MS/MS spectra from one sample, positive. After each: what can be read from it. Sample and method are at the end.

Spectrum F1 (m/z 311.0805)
Low (up to 5%): 154.061 [C6H8N3O2+] 155.069 | Mid (5 to 20%): 68.050 92.050 [C6H6N+] 218.023 [C6H8N3O4S+ (C6H7N lost)] 245.103 [C12H13N4O2+ (H2O2S lost)] | High (20 to 50%): 108.044 [C6H6NO+] | Top (over 50%): 156.012 [C6H6NO2S+] 156.077 [C6H10N3O2+] 311.081 [C12H15N4O4S+ precursor]
Interpretation: Level 2: Sulfadimethoxine | C12H14N4O4S | [M+H]+ | COc1cc(NS(=O)(=O)c2ccc(N)cc2)nc(OC)n1 Alternative with the same formula: Sulfadoxine (COc1ncnc(NS(=O)(=O)c2ccc(N)cc2)c1OC). It comes off at 3.6 min.

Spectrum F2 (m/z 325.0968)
Low (up to 5%): 68.050 [C4H6N+] | Mid (5 to 20%): 231.087 [C11H11N4O2+ (C2H6O2S lost)] | High (20 to 50%): 108.045 [C6H6NO+] 142.062 [C5H8N3O2+] 170.092 [C7H12N3O2+] 297.065 [C11H13N4O4S+ (C2H4 lost)] | Top (over 50%): 156.012 [C6H6NO2S+] 325.096 [C13H17N4O4S+ precursor]
Interpretation: C13H17N4O4S+; most likely C13H16N4O4S as [M+H]+. No structure assigned. It comes off at 4.1 min.
Candidates for C13H16N4O4S [M+H]+, with the chance of each: CCOc1nc(NS(=O)(=O)c2ccc(N)cc2)cc(OC)n1 (in silico), p=9% | CCOc1cc(NS(=O)(=O)c2ccc(N)cc2)nc(OC)n1 (in silico), p=5% | CCOc1cc(OC)nc(NS(=O)(=O)c2ccc(N)cc2)n1 (in silico), p=3% | something else, p=83%

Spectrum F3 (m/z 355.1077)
Low (up to 5%): 323.081 [C13H15N4O4S+ (CH4O lost)] | Mid (5 to 20%): 168.077 [C7H10N3O2+] 200.082 [C11H10N3O+] 243.088 [C12H11N4O2+] 244.096 [C12H12N4O2+•] 257.103 [C13H13N4O2+ (CH6O3S lost)] 260.122 306.072 | Top (over 50%): 259.119 [C13H15N4O2+ (CH4O3S lost)] 305.070 [C13H13N4O3S+ (CH6O2 lost)]
Interpretation: C14H19N4O5S+; most likely C14H18N4O5S as [M+H]+. No structure assigned. It comes off at 4.1 min.

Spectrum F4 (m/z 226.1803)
Mid (5 to 20%): 69.070 [C5H9+] 121.102 [C9H13+] | High (20 to 50%): 81.070 [C6H9+] 83.086 [C6H11+] 95.086 [C7H11+] 97.101 [C7H13+] 107.086 [C8H11+] 163.148 [C12H19+ (CH5NO2 lost)] | Top (over 50%): 180.175 [C12H22N+ (CH2O2 lost)] 226.181 [C13H24NO2+ precursor]
Interpretation: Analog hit: FA 13:1;O2 | [M+H-H2O]+ | delta -0.9840 | +HN -O. That gives C13H24NO2+. Likely change: O replaced by NH (such as acid to amide). The link is tentative. It comes off at 4.3 min.

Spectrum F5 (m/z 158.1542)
Low (up to 5%): 117.959 125.003 | Mid (5 to 20%): 57.070 [C4H9+] | High (20 to 50%): 102.091 [C5H12NO+ (C4H8 lost)] | Top (over 50%): 158.154 [C9H20NO+ precursor]
Interpretation: C9H20NO+; most likely C9H19NO as [M+H]+. No structure assigned. It comes off at 4.6 min.

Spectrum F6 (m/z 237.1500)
Mid (5 to 20%): 84.960 95.085 135.080 [C9H11O+] 137.097 [C9H13O+] 163.076 [C10H11O2+ (C4H10O lost)] 168.053 193.159 [C13H21O+ (CO2 lost)] | High (20 to 50%): 219.138 [C14H19O2+ (H2O lost)] 237.148 [C14H21O3+ precursor] | Top (over 50%): 191.143 [C13H19O+ (CH2O2 lost)]
Interpretation: C14H21O3+; most likely C14H20O3 as [M+H]+. No structure assigned. It comes off at 4.8 min.

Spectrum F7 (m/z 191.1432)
Mid (5 to 20%): 95.049 [C6H7O+ (C7H12 lost)] 107.085 [C8H11+ (C5H8O lost)] 133.065 [C9H9O+ (C4H10 lost)] 135.081 [C9H11O+ (C4H8 lost)] 145.101 [C11H13+ (C2H6O lost)] 167.951 | High (20 to 50%): 57.070 [C4H9+] 121.101 [C9H13+ (C4H6O lost)] 173.133 [C13H17+ (H2O lost)] | Top (over 50%): 191.143 [C13H19O+ precursor]
Interpretation: Ion formula C13H19O+; adduct and structure open. It comes off at 4.8 min.

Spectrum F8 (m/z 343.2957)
Mid (5 to 20%): 241.236 316.117 | High (20 to 50%): 298.107 | Top (over 50%): 240.232 [C15H30NO+]
Interpretation: Ion formula C19H39N2O3+; adduct and structure open. It comes off at 4.9 min.

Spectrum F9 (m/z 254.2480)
Low (up to 5%): 183.833 | Mid (5 to 20%): 86.060 [C4H8NO+] 100.076 [C5H10NO+] 195.138 | Top (over 50%): 254.248 [C16H32NO+ precursor]
Interpretation: Ion formula C16H32NO+; adduct and structure open. It comes off at 5.1 min.

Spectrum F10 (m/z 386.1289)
Low (up to 5%): 157.049 202.098 [C11H12N3O+] 215.093 [C11H11N4O+] 293.071 [C12H13N4O3S+ (C6H7N lost)] | Mid (5 to 20%): 108.045 [C6H6NO+] 156.011 [C6H6NO2S+] | High (20 to 50%): 230.117 231.124 [C12H15N4O+] | Top (over 50%): 229.109 [C12H13N4O+] 386.129 [C18H20N5O3S+ precursor]
Interpretation: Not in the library, but it fragments like Sulfapyrazole (Cc1cc(NS(=O)(=O)c2ccc(N)cc2)n(-c2ccccc2)n1) offset by +57.0215 = +C2H3NO. Ion C18H20N5O3S+, neutral C18H19N5O3S. The link is tentative. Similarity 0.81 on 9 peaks. It comes off at 5.1 min.

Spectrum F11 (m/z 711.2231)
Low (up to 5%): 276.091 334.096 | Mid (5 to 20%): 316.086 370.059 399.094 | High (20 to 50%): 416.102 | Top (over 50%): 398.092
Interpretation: No annotation. It comes off at 5.4 min.

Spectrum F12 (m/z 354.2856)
Mid (5 to 20%): 59.050 [C3H7O+] 87.044 [C4H7O2+] | Top (over 50%): 103.075 [C5H11O2+]
Interpretation: C17H40NO6+; most likely C17H36O6 as [M+NH4]+. No structure assigned. It comes off at 5.7 min.
Candidates for C17H36O6 [M+NH4]+, with the chance of each: CCCCOCCOCCOCOCCOCCOCCCC, p=42% | something else, p=58%

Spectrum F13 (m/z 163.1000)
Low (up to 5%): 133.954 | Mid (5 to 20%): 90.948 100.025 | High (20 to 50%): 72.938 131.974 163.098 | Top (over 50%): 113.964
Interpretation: Unknown. It comes off at 6.0 min.

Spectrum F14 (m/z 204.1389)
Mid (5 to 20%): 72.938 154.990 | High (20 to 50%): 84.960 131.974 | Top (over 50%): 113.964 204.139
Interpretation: No annotation. It comes off at 6.2 min.

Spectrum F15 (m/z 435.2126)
Low (up to 5%): 57.041 | Mid (5 to 20%): 108.865 315.199 | High (20 to 50%): 115.075 [C6H11O2+] 146.982 [C2H5NaO4P+] | Top (over 50%): 321.144 [C12H27NaO6P+]
Interpretation: C18H37NaO8P+; most likely C18H37O8P as [M+Na]+. No structure assigned. It comes off at 6.2 min.
Candidates for C18H37O8P [M+Na]+, with the chance of each: bis(2-butoxyethyl) 2-(4-oxobutoxy)ethyl phosphate, CCCCOCCOP(=O)(OCCOCCCC)OCCOCCCC=O, p=11% | CCCCOCCOP(=O)(OCCOCCCC)OCCOC(=O)CCC (in silico), p=8% | CCCCOCCOP(=O)(OCCOCCCC)OCCOC(=O)C(C)C (in silico), p=3% | something else, p=78%

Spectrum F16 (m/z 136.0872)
Low (up to 5%): 67.055 [C5H7+ (C2H3N3 lost)] | Mid (5 to 20%): 70.942 88.952 91.054 94.065 [C6H8N+ (CH2N2 lost)] 95.060 [C5H7N2+ (C2H3N lost)] 96.068 111.968 | High (20 to 50%): 109.076 [C6H9N2+ (HCN lost)] | Top (over 50%): 136.087 [C7H10N3+ precursor]
Interpretation: Ion formula C7H10N3+; adduct and structure open. It comes off at 6.2 min.

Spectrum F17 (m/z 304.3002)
Low (up to 5%): 136.178 191.783 | Mid (5 to 20%): 58.066 [C3H8N+] 80.050 [C5H6N+] 84.960 90.977 114.018 212.238 [C14H30N+ (C7H8 lost)] | Top (over 50%): 91.054 [C7H7+] 304.300 [C21H38N+ precursor]
Interpretation: Benzododecinium, CCCCCCCCCCCC[N+](C)(C)Cc1ccccc1 or a close isomer (C21H38N, [M]+). It comes off at 6.3 min.
Candidates for C21H38N [M]+, with the chance of each: Benzododecinium, CCCCCCCCCCCC[N+](C)(C)Cc1ccccc1, p=93% | something else, p=7%

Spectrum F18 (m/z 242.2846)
Low (up to 5%): 52.938 | Mid (5 to 20%): 55.035 74.931 85.101 [C6H13+] 190.118 | High (20 to 50%): 57.070 [C4H9+] 71.086 [C5H11+] | Top (over 50%): 242.285 [C16H36N+ precursor]
Interpretation: Ion formula C16H36N+; adduct and structure open. It comes off at 6.5 min.

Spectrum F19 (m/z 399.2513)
Mid (5 to 20%): 59.050 [C3H7O+] 98.984 [H4O4P+] 125.000 [C2H6O4P+] 143.011 [C2H8O5P+] | High (20 to 50%): 55.055 [C4H7+] 83.086 [C6H11+] 299.161 [C12H28O6P+ from *OP(=O)(OCCOCCCC)OCCOCCCC] | Top (over 50%): 57.070 [C4H9+ from *CCCC] 101.096 [C6H13O+ from *CCOCCCC] 199.073 [C6H16O5P+]
Interpretation: C18H39O7P, seen as [M+H]+; assigned to Tri(butoxyethyl)phosphate, CCCCOCCOP(=O)(OCCOCCCC)OCCOCCCC. Likely class: Organic phosphoric acids and derivatives. It comes off at 6.5 min.
Candidates for C18H39O7P [M+H]+, with the chance of each: Tri(butoxyethyl)phosphate, CCCCOCCOP(=O)(OCCOCCCC)OCCOCCCC, p=97% | something else, p=3%

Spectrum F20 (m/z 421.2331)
Low (up to 5%): 81.006 113.927 203.044 [C6H13NaO4P+] | Mid (5 to 20%): 221.056 [C6H15NaO5P+] | High (20 to 50%): 146.982 [C2H5NaO4P+] 321.145 [C12H27NaO6P+] | Top (over 50%): 421.233 [C18H39NaO7P+ precursor]
Interpretation: C18H39NaO7P+; most likely C18H39O7P as [M+Na]+. No structure assigned. Likely class: Organic phosphoric acids and derivatives. It comes off at 6.5 min.
Candidates for C18H39O7P [M+Na]+, with the chance of each: Tri(butoxyethyl)phosphate, CCCCOCCOP(=O)(OCCOCCCC)OCCOCCCC, p=17% | something else, p=83%

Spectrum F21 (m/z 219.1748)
Low (up to 5%): 52.065 119.085 [C9H11+] 166.196 167.833 172.952 | Mid (5 to 20%): 163.112 [C11H15O+ (C4H8 lost)] 203.144 [C14H19O+ (CH4 lost)] | High (20 to 50%): 57.070 [C4H9+] | Top (over 50%): 219.175 [C15H23O+ precursor]
Interpretation: C15H23O+; most likely C15H22O as [M+H]+. No structure assigned. It comes off at 6.5 min.
Candidates for C15H22O [M+H]+, with the chance of each: 3,5-Di-tert-butylbenzaldehyde, CC(C)(C)c1cc(C=O)cc(C(C)(C)C)c1, p=13% | something else, p=87%

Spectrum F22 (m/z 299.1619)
Low (up to 5%): 59.050 [C3H7O+] 93.953 | Mid (5 to 20%): 98.984 [H4O4P+] 143.011 [C2H8O5P+] 299.161 [C12H28O6P+ precursor] | High (20 to 50%): 55.055 [C4H7+] 83.086 [C6H11+] | Top (over 50%): 57.070 [C4H9+ from *CCCC] 101.096 [C6H13O+ from *CCOCCCC] 199.073 [C6H16O5P+ from *OP(=O)(O)OCCOCCCC]
Interpretation: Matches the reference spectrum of Bis(2-butoxyethyl) hydrogen phosphate. Formula C12H27O6P, ion [M+H]+, structure CCCCOCCOP(=O)(O)OCCOCCCC. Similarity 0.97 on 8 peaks. Possibly an in-source product of F19. It comes off at 6.6 min.

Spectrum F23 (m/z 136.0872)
Low (up to 5%): 88.952 91.054 95.086 | Mid (5 to 20%): 70.942 81.070 [C6H9+ (CHN3 lost)] 94.900 95.060 [C5H7N2+ (C2H3N lost)] 111.969 | Top (over 50%): 109.076 [C6H9N2+ (HCN lost)] 136.087 [C7H10N3+ precursor]
Interpretation: Ion formula C7H10N3+; adduct and structure open. It comes off at 6.7 min.

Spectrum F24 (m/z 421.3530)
Low (up to 5%): 168.025 | Mid (5 to 20%): 146.982 177.112 239.150 [C10H23O6+] | High (20 to 50%): 85.101 [C6H13+] 133.086 | Top (over 50%): 57.070 [C4H9+] 71.086 [C5H11+] 89.060
Interpretation: C23H49O6+; most likely C23H48O6 as [M+H]+. No structure assigned. It comes off at 7.1 min.
Candidates for C23H48O6 [M+H]+, with the chance of each: 2-[2-[2-[2-(2-tridecoxyethoxy)ethoxy]ethoxy]ethoxy]ethanol, CCCCCCCCCCCCCOCCOCCOCCOCCOCCO, p=48% | something else, p=52%

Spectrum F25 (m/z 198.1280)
Mid (5 to 20%): 100.076 141.055 158.154 198.128 [C14H16N+ precursor] | High (20 to 50%): 74.097 115.964 | Top (over 50%): 91.054 [C7H7+]
Interpretation: Ion formula C14H16N+; adduct and structure open. It comes off at 7.1 min.

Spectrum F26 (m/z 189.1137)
Low (up to 5%): 83.092 97.864 108.055 [C5H6N3+ (C5H7N lost)] | Mid (5 to 20%): 148.088 [C8H10N3+ (C2H3N lost)] 148.098 149.023 165.986 173.083 [C9H9N4+ (CH4 lost)] | High (20 to 50%): 172.087 [C10H10N3+ (NH3 lost)] | Top (over 50%): 189.114 [C10H13N4+ precursor]
Interpretation: Ion formula C10H13N4+; adduct and structure open. It comes off at 7.3 min.

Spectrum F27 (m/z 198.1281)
Mid (5 to 20%): 74.097 133.975 181.101 [C14H13+ (NH3 lost)] 198.128 [C14H16N+ precursor] | High (20 to 50%): 115.964 | Top (over 50%): 91.054 [C7H7+]
Interpretation: Ion formula C14H16N+; adduct and structure open. Likely class: Benzene and substituted derivatives. It comes off at 7.6 min.

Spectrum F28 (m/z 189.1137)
Low (up to 5%): 107.061 [C6H7N2+ (C4H6N2 lost)] 108.966 158.812 | Mid (5 to 20%): 149.023 149.082 [C7H9N4+ (C3H4 lost)] 165.987 | High (20 to 50%): 148.087 [C8H10N3+ (C2H3N lost)] 172.087 [C10H10N3+ (NH3 lost)] | Top (over 50%): 189.114 [C10H13N4+ precursor]
Interpretation: Ion formula C10H13N4+; adduct and structure open. It comes off at 7.8 min.

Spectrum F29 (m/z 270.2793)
Low (up to 5%): 83.086 [C6H11+] 109.970 | High (20 to 50%): 57.070 [C4H9+] 71.086 [C5H11+] 158.154 [C9H20NO+] | Top (over 50%): 270.279 [C17H36NO+ precursor]
Interpretation: C17H36NO+; most likely C17H35NO as [M+H]+. No structure assigned. It comes off at 7.8 min.
Candidates for C17H35NO [M+H]+, with the chance of each: N,N-bis(2-ethylhexyl)formamide, CCCCC(CC)CN(C=O)CC(CC)CCCC, p=28% | N,N-dioctylformamide, CCCCCCCCN(C=O)CCCCCCCC, p=6% | N-octylnonanamide, CCCCCCCCNC(=O)CCCCCCCC, p=4% | something else, p=62%

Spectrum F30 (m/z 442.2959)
Mid (5 to 20%): 164.050 191.107 [C12H15O2+] 194.209 216.982 229.086 [C14H13O3+] 247.168 [C16H23O2+] 321.246 | High (20 to 50%): 163.112 [C11H15O+] 285.149 [C18H21O3+] | Top (over 50%): 107.049 [C7H7O+]
Interpretation: C27H40NO4+; most likely C27H36O4 as [M+NH4]+. No structure assigned. Likely class: Benzene and substituted derivatives. It comes off at 8.2 min.

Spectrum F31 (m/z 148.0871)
Low (up to 5%): 66.034 [C4H4N+ (C4H6N2 lost)] 80.050 [C5H6N+ (C3H4N2 lost)] 93.070 [C7H9+ (CHN3 lost)] 108.056 [C5H6N3+ (C3H4 lost)] 121.076 [C7H9N2+ (HCN lost)] 123.965 124.968 | Mid (5 to 20%): 107.061 [C6H7N2+ (C2H3N lost)] 121.029 | Top (over 50%): 148.087 [C8H10N3+ precursor]
Interpretation: Ion formula C8H10N3+; adduct and structure open. It comes off at 8.6 min.

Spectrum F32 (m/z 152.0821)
Mid (5 to 20%): 70.942 83.061 [C4H7N2+ (C3H3NO lost)] 109.076 [C6H9N2+ (HNCO lost)] 111.055 [C5H7N2O+ (C2H3N lost)] 111.067 111.969 134.071 [C7H8N3+ (H2O lost)] | High (20 to 50%): 110.072 [C5H8N3+ (C2H2O lost)] 124.087 [C6H10N3+ (CO lost)] | Top (over 50%): 152.082 [C7H10N3O+ precursor]
Interpretation: Ion formula C7H10N3O+; adduct and structure open. It comes off at 8.9 min.
Candidates for C7H11N3O2 [M+H-H2O]+, with the chance of each: 3-amino-4-(1H-imidazol-5-yl)butanoic acid, NC(CC(=O)O)Cc1cnc[nH]1, p=30% | 1-Methyl-L-histidine, Cn1cnc(CC(N)C(=O)O)c1, p=4% | something else, p=66%

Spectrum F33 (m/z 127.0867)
Mid (5 to 20%): 58.066 [C3H8N+ (C3H3NO lost)] 85.040 [C3H5N2O+ (C3H6 lost)] 99.092 [C5H11N2+ (CO lost)] 118.968 | High (20 to 50%): 57.935 69.034 [C4H5O+ (C2H6N2 lost)] 85.076 [C4H9N2+ (C2H2O lost)] 116.972 | Top (over 50%): 59.061 [C2H7N2+ (C4H4O lost)] 127.087 [C6H11N2O+ precursor]
Interpretation: C6H11N2O+; most likely C6H10N2O as [M+H]+. No structure assigned. It comes off at 9.1 min.
Candidates for C6H10N2O [M+H]+, with the chance of each: 2,4-dimethyl-4,5-dihydro-1H-pyrimidin-6-one, CC1=NC(C)CC(=O)N1, p=45% | 2-methyl-1,4,5,6-tetrahydro-1,3-diazepin-7-one, CC1=NCCCC(=O)N1, p=6% | something else, p=49%

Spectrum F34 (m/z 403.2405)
Low (up to 5%): 110.908 | Mid (5 to 20%): 95.049 348.181 359.855 | High (20 to 50%): 57.070 [C4H9+] | Top (over 50%): 235.052 [C12H12O3P+] 291.114 [C16H20O3P+] 347.178 [C20H28O3P+ (C4H8 lost)]
Interpretation: C24H36O3P+; most likely C24H35O3P as [M+H]+. No structure assigned. It comes off at 9.1 min.
Candidates for C24H35O3P [M+H]+, with the chance of each: CC(C)(C)c1ccc(OP(O)Oc2ccc(C(C)(C)C)cc2C(C)(C)C)cc1, p=12% | CC(C)(C)c1ccc(OP(O)Oc2ccccc2C(C)(C)C)c(C(C)(C)C)c1, p=9% | CCCCOP(Oc1ccc(C(C)(C)C)cc1)Oc1ccc(C(C)(C)C)cc1 (in silico), p=4% | something else, p=75%

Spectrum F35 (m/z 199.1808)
Mid (5 to 20%): 91.055 [C7H7+] 92.058 102.092 [C5H12NO+ (C6H11N lost)] 162.095 | High (20 to 50%): 100.076 [C5H10NO+ (C6H13N lost)] 158.155 [C9H20NO+ (C2H3N lost)] 199.180 [C11H23N2O+ precursor] | Top (over 50%): 74.097 [C4H12N+]
Interpretation: Ion formula C11H23N2O+; adduct and structure open. It comes off at 9.2 min.

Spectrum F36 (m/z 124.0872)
Low (up to 5%): 84.045 84.056 [C3H6N3+ (C3H4 lost)] 107.061 [C6H7N2+ (NH3 lost)] | Mid (5 to 20%): 83.061 [C4H7N2+ (C2H3N lost)] | Top (over 50%): 124.087 [C6H10N3+ precursor]
Interpretation: Ion formula C6H10N3+; adduct and structure open. It comes off at 9.4 min.

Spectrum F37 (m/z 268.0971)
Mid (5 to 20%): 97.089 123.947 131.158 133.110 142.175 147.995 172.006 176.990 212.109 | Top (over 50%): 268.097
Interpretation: No annotation. It comes off at 9.4 min.

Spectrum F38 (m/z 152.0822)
Low (up to 5%): 109.076 [C6H9N2+ (HNCO lost)] | Mid (5 to 20%): 70.066 [C4H8N+ (C3H2N2O lost)] 83.061 [C4H7N2+ (C3H3NO lost)] 111.056 [C5H7N2O+ (C2H3N lost)] 111.067 134.072 [C7H8N3+ (H2O lost)] 135.055 [C7H7N2O+ (NH3 lost)] | High (20 to 50%): 124.087 [C6H10N3+ (CO lost)] | Top (over 50%): 110.072 [C5H8N3+ (C2H2O lost)] 152.082 [C7H10N3O+ precursor]
Interpretation: Ion formula C7H10N3O+; adduct and structure open. It comes off at 9.4 min.

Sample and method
Instrument: Q Exactive
Sample: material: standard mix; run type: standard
Data set: SEED - Saliva Dataset
Tags: saliva, human, SEED
Accession: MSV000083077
